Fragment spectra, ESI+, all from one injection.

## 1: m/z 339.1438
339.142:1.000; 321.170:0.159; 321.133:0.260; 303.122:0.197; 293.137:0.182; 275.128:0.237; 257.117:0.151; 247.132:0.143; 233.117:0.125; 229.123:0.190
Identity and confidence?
No annotation. RT = 5.5 min

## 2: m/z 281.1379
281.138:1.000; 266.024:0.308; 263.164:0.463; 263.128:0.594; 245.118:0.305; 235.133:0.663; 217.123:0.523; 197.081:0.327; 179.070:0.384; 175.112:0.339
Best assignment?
C15H21O5+; most likely C15H20O5 as [M+H]+. No structure assigned. Confidence 0.83. RT = 5.5 min.
Assigned peaks: m/z 281.138 C15H21O5+ precursor | m/z 263.128 C15H19O4+ loss of H2O | m/z 245.118 C15H17O3+ loss of 2 H2O | m/z 235.133 C14H19O3+ loss of CH2O2 | m/z 217.123 C14H17O2+ loss of CH2O2 + H2O | m/z 197.081 C10H13O4+ loss of C5H8O | m/z 179.070 C10H11O3+ loss of C5H10O2 | m/z 175.112 C12H15O+ loss of C3H6O4

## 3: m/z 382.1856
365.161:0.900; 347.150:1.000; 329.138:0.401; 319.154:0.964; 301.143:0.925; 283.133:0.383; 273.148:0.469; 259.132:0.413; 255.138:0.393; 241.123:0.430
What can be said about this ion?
C19H28NO7+; most likely C19H24O7 as [M+NH4]+. No structure assigned. Confidence 0.99. RT = 5.6 min.
Assigned peaks: m/z 347.150 C19H23O6+ loss of H2O + NH3 | m/z 329.138 C19H21O5+ loss of 2 H2O + NH3 | m/z 319.154 C18H23O5+ loss of CH5NO2 | m/z 301.143 C18H21O4+ loss of CH7NO3 | m/z 283.133 C18H19O3+ loss of CH9NO4 | m/z 273.148 C17H21O3+ loss of C2H7NO4 | m/z 255.138 C17H19O2+ loss of C2H9NO5 | m/z 241.123 C16H17O2+ loss of C3H11NO5

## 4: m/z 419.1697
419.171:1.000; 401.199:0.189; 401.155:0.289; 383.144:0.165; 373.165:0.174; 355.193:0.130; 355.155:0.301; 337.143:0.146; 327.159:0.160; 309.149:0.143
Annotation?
The ion is C22H27O8+. Confidence 0.93. RT = 5.7 min.
Assigned peaks: m/z 419.171 C22H27O8+ precursor | m/z 373.165 C21H25O6+ loss of CH2O2 | m/z 355.155 C21H23O5+ loss of CH2O2 + H2O | m/z 337.143 C21H21O4+ loss of CH6O4 | m/z 327.159 C20H23O4+ loss of C2H4O4 | m/z 309.149 C20H21O3+ loss of C2H6O5

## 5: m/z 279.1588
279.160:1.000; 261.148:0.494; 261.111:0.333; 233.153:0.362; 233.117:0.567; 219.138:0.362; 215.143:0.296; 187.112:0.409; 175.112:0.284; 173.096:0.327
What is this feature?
The ion is C16H23O4+. Confidence 1.00. RT = 5.8 min.
Assigned peaks: m/z 279.160 C16H23O4+ precursor | m/z 261.148 C16H21O3+ loss of H2O | m/z 233.153 C15H21O2+ loss of CH2O2 | m/z 233.117 C14H17O3+ loss of C2H6O | m/z 219.138 C14H19O2+ loss of C2H4O2 | m/z 215.143 C15H19O+ loss of CH2O2 + H2O | m/z 187.112 C13H15O+ loss of C3H8O3 | m/z 175.112 C12H15O+ loss of C4H8O3 | m/z 173.096 C12H13O+ loss of C4H10O3

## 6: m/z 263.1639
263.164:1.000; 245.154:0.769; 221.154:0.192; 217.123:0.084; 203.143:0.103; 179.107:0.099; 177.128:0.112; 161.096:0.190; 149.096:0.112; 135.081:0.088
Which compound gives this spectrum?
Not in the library, but it fragments like Zerumbone epoxide (CC1=CCCC2(C)OC2CC(C)(C)C=CC1=O) offset by +27.9949 = +CO. Likely C16H22O3, observed as [M+H]+. The formula is firmer than the structure. RT = 5.8 min.
Assigned peaks: m/z 263.164 C16H23O3+ precursor | m/z 245.154 C16H21O2+ loss of H2O | m/z 217.123 C14H17O2+ loss of C2H6O | m/z 203.143 C14H19O+ loss of C2H4O2 | m/z 179.107 C11H15O2+ loss of C5H8O | m/z 177.128 C12H17O+ loss of C4H6O2 | m/z 161.096 C11H13O+ loss of C5H10O2 | m/z 149.096 C10H13O+ loss of C6H10O2 | m/z 135.081 C9H11O+ loss of C7H12O2

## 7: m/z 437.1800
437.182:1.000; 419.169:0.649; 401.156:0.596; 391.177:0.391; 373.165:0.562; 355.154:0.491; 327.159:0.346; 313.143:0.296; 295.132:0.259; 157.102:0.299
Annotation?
C22H29O9+; most likely C22H28O9 as [M+H]+. No structure assigned. Confidence 0.90. RT = 5.9 min.
Assigned peaks: m/z 437.182 C22H29O9+ precursor | m/z 419.169 C22H27O8+ loss of H2O | m/z 391.177 C21H27O7+ loss of CH2O2 | m/z 373.165 C21H25O6+ loss of CH2O2 + H2O | m/z 355.154 C21H23O5+ loss of CH6O4 | m/z 327.159 C20H23O4+ loss of C2H6O5 | m/z 313.143 C19H21O4+ loss of C3H8O5 | m/z 157.102 C12H13+
Chance of each structure for C22H28O9 [M+H]+: holocanthone, CC(=O)OC1C(=O)OC2CC3C(C)=CC(=O)C(O)C3(C)C3C4(O)OCC23C1C(C)C4O (0.12) | not listed (0.88)

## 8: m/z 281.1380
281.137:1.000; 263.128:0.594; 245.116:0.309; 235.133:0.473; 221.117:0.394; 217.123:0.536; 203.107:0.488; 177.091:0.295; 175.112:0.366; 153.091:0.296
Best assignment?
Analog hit: artemisinin | CC1CCC2C(C)C(=O)OC3OC4(C)CCC1C32OO4 | [M+H-H2O]+ | delta +15.9949 | +O. That gives C15H21O5+. The formula is firmer than the structure. RT = 5.9 min.
Assigned peaks: m/z 281.137 C15H21O5+ precursor | m/z 263.128 C15H19O4+ loss of H2O | m/z 245.116 C15H17O3+ loss of 2 H2O | m/z 235.133 C14H19O3+ loss of CH2O2 | m/z 221.117 C13H17O3+ loss of C2H4O2 | m/z 217.123 C14H17O2+ loss of CH2O2 + H2O | m/z 203.107 C13H15O2+ loss of C2H6O3 | m/z 177.091 C11H13O2+ loss of C4H8O3 | m/z 175.112 C12H15O+ loss of C3H6O4

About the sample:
Source given for the study: environmental samples
Acquired on: Q Exactive
Latitude and longitude as deposited: 34.85 N, 121.58 W
Method: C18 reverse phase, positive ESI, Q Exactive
Material: seawater dissolved organic matter
Extract: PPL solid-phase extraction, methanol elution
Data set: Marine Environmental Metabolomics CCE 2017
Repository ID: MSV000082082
